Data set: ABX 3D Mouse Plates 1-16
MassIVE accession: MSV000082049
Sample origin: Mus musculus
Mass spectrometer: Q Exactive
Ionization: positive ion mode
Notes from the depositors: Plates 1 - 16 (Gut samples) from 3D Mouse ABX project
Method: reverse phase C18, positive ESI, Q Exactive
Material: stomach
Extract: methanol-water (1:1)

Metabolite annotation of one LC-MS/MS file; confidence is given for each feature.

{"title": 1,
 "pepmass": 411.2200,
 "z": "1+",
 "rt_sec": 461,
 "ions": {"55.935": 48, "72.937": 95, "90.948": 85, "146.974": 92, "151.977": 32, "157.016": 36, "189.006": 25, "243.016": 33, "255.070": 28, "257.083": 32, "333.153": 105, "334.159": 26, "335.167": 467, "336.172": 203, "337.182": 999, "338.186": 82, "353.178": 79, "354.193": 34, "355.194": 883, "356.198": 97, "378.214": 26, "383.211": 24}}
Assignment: Unassigned.

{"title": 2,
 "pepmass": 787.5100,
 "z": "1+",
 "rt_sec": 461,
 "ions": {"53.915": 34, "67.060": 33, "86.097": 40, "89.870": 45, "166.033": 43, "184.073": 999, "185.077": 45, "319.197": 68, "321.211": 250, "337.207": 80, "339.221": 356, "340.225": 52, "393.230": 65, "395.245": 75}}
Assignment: Unassigned.

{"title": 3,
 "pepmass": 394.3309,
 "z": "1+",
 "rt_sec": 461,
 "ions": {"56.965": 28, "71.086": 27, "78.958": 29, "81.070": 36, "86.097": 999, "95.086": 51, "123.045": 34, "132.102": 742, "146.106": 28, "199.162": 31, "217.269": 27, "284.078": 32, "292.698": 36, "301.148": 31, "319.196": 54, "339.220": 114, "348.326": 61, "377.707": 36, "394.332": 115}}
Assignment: C24H43NO3, seen as [M+H]+: FA 18:2 amide of leucine. The chain is known only by its carbons and double bonds.
Peaks:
81.070 = C6H9+
86.097 = C5H12N+
95.086 = C7H11+
132.102 = C6H14NO2+
348.326 = C23H42NO+ loss of CH2O2
394.332 = precursor

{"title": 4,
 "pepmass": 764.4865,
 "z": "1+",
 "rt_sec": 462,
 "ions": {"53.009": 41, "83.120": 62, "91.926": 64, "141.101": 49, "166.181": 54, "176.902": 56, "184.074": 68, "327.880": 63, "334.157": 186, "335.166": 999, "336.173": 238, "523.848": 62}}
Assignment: Unknown.

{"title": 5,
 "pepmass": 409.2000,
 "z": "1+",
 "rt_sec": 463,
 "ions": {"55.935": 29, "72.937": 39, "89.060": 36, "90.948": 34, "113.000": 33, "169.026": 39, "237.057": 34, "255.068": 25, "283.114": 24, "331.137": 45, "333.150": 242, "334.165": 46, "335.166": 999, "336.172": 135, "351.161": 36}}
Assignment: Not annotated.

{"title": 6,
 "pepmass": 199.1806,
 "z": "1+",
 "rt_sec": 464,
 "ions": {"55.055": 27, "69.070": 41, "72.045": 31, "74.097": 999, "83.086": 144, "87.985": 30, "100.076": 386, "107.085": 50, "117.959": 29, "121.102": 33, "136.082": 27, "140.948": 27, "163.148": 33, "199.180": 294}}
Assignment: Ion C11H23N2O+, likely [M+H]+ of C11H22N2O; structure open.
Possible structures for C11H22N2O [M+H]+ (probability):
3-cyclohexyl-1,1-diethylurea, CCN(CC)C(=O)NC1CCCCC1, p=0.20
something else, p=0.80
Peaks:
69.070 = C5H9+ loss of C6H14N2O
74.097 = C4H12N+ loss of C7H11NO
83.086 = C6H11+ loss of C5H12N2O
100.076 = C5H10NO+ loss of C6H13N
107.085 = C8H11+ loss of C3H12N2O
199.180 = precursor

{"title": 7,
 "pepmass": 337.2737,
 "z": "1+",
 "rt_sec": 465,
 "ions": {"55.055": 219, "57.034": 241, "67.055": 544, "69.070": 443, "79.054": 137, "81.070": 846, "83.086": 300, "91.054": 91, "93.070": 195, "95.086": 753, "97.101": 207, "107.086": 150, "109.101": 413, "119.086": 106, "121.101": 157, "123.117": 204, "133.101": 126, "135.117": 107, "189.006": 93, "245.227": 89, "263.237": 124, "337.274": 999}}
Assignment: The ion is C21H37O3+.
Peaks:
55.055 = C4H7+
57.034 = C3H5O+
67.055 = C5H7+
69.070 = C5H9+
79.054 = C6H7+
81.070 = C6H9+
83.086 = C6H11+
91.054 = C7H7+
93.070 = C7H9+
95.086 = C7H11+
97.101 = C7H13+
107.086 = C8H11+
109.101 = C8H13+
119.086 = C9H11+
121.101 = C9H13+
123.117 = C9H15+
133.101 = C10H13+
135.117 = C10H15+
245.227 = C18H29+ loss of C3H8O3
263.237 = C18H31O+ loss of C3H6O2
337.274 = precursor

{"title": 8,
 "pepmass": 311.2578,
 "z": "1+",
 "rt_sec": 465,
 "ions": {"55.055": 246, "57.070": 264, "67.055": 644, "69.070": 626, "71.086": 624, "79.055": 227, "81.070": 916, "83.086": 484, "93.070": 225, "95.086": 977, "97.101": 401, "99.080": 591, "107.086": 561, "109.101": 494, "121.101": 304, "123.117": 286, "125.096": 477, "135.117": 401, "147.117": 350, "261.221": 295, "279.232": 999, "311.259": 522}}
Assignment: The ion is C19H35O3+. Likely class: Fatty Acyls.
Peaks:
55.055 = C4H7+
57.070 = C4H9+
67.055 = C5H7+
69.070 = C5H9+
71.086 = C5H11+
79.055 = C6H7+
81.070 = C6H9+
83.086 = C6H11+
93.070 = C7H9+
95.086 = C7H11+
97.101 = C7H13+
99.080 = C6H11O+
107.086 = C8H11+
109.101 = C8H13+
121.101 = C9H13+ loss of C10H22O3
123.117 = C9H15+ loss of C10H20O3
125.096 = C8H13O+ loss of C11H22O2
135.117 = C10H15+ loss of C9H20O3
147.117 = C11H15+ loss of C8H20O3
261.221 = C18H29O+ loss of CH6O2
279.232 = C18H31O2+ loss of CH4O
311.259 = precursor

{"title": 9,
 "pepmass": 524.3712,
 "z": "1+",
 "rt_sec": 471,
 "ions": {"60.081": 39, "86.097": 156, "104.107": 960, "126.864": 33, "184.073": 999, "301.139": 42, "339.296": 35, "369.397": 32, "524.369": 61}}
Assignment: Level 3: LPC 18:0 | C26H54NO7P | [M+H]+.
Peaks:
86.097 = C5H12N+
104.107 = C5H14NO+
184.073 = C5H15NO4P+
524.369 = precursor

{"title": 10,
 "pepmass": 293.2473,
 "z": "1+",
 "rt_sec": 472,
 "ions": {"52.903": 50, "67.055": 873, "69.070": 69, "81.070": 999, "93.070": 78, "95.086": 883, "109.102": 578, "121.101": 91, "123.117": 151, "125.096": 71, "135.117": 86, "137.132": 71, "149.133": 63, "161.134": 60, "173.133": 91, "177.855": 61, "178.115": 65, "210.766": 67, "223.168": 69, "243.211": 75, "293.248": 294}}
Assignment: The ion is C19H33O2+. Likely class: Fatty Acyls.
Peaks:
67.055 = C5H7+
69.070 = C5H9+
81.070 = C6H9+
93.070 = C7H9+
95.086 = C7H11+ loss of C12H22O2
109.102 = C8H13+ loss of C11H20O2
121.101 = C9H13+ loss of C10H20O2
123.117 = C9H15+ loss of C10H18O2
125.096 = C8H13O+ loss of C11H20O
135.117 = C10H15+ loss of C9H18O2
137.132 = C10H17+ loss of C9H16O2
149.133 = C11H17+ loss of C8H16O2
161.134 = C12H17+ loss of C7H16O2
243.211 = C18H27+ loss of CH6O2
293.248 = precursor

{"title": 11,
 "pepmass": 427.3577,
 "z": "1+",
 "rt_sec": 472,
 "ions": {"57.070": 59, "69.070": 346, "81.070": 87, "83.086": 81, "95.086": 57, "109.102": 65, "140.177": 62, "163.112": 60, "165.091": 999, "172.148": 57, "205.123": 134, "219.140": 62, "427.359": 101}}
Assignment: The ion is C29H47O2+. Likely class: Prenol lipids.
Peaks:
57.070 = C4H9+
69.070 = C5H9+
81.070 = C6H9+
83.086 = C6H11+
95.086 = C7H11+
109.102 = C8H13+
163.112 = C11H15O+
165.091 = C10H13O2+
205.123 = C13H17O2+
427.359 = precursor

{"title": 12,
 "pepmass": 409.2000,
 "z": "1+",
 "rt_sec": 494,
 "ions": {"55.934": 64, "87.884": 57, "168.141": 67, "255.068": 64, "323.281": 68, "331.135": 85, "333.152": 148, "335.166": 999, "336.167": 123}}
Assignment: Unassigned.

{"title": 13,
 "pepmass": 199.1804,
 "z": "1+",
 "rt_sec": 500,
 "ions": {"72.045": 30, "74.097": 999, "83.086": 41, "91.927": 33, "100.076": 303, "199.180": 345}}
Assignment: Ion C11H23N2O+, likely [M+H]+ of C11H22N2O; structure open. Likely class: Organic carbonic acids and derivatives.
Possible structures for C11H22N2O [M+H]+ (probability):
3-cyclohexyl-1,1-diethylurea, CCN(CC)C(=O)NC1CCCCC1, p=0.20
something else, p=0.80
Peaks:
74.097 = C4H12N+ loss of C7H11NO
83.086 = C6H11+ loss of C5H12N2O
100.076 = C5H10NO+ loss of C6H13N
199.180 = precursor

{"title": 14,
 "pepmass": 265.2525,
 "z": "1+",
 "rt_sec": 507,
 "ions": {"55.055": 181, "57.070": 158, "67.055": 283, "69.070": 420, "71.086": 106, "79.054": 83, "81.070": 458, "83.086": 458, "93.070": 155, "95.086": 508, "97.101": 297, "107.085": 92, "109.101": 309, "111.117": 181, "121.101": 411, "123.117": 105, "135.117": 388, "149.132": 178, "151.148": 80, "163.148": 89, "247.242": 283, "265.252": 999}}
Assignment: FA 18:1, C18H34O2, [M+H-H2O]+ (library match). Compound class: fatty acid.
Peaks:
55.055 = C4H7+
57.070 = C4H9+
67.055 = C5H7+ loss of C13H26O
69.070 = C5H9+ loss of C13H24O
71.086 = C5H11+ loss of C13H22O
79.054 = C6H7+ loss of C12H26O
81.070 = C6H9+ loss of C12H24O
83.086 = C6H11+ loss of C12H22O
93.070 = C7H9+ loss of C11H24O
95.086 = C7H11+ loss of C11H22O
97.101 = C7H13+ loss of C11H20O
107.085 = C8H11+ loss of C10H22O
109.101 = C8H13+ loss of C10H20O
111.117 = C8H15+ loss of C10H18O
121.101 = C9H13+ loss of C9H20O
123.117 = C9H15+ loss of C9H18O
135.117 = C10H15+ loss of C8H18O
149.132 = C11H17+ loss of C7H16O
151.148 = C11H19+ loss of C7H14O
163.148 = C12H19+ loss of C6H14O
247.242 = C18H31+ loss of H2O
265.252 = precursor

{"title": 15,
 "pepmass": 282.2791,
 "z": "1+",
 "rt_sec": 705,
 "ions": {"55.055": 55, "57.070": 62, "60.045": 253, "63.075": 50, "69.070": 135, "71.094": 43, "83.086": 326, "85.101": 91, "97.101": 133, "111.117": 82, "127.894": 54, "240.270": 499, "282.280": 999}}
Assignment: The ion is C18H36NO+.
Peaks:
55.055 = C4H7+
57.070 = C4H9+
60.045 = C2H6NO+
69.070 = C5H9+
83.086 = C6H11+ loss of C12H25NO
85.101 = C6H13+ loss of C12H23NO
97.101 = C7H13+ loss of C11H23NO
111.117 = C8H15+ loss of C10H21NO
240.270 = C16H34N+ loss of C2H2O
282.280 = precursor

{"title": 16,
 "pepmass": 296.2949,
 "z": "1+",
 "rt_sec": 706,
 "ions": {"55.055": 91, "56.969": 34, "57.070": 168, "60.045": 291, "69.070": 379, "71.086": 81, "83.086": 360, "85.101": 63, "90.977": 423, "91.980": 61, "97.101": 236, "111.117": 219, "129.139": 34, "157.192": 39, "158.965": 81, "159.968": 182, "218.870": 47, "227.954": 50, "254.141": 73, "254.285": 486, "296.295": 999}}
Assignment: The ion is C19H38NO+.
Peaks:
55.055 = C4H7+
57.070 = C4H9+
60.045 = C2H6NO+
69.070 = C5H9+
71.086 = C5H11+
83.086 = C6H11+
85.101 = C6H13+
97.101 = C7H13+ loss of C12H25NO
111.117 = C8H15+ loss of C11H23NO
254.285 = C17H36N+ loss of C2H2O
296.295 = precursor
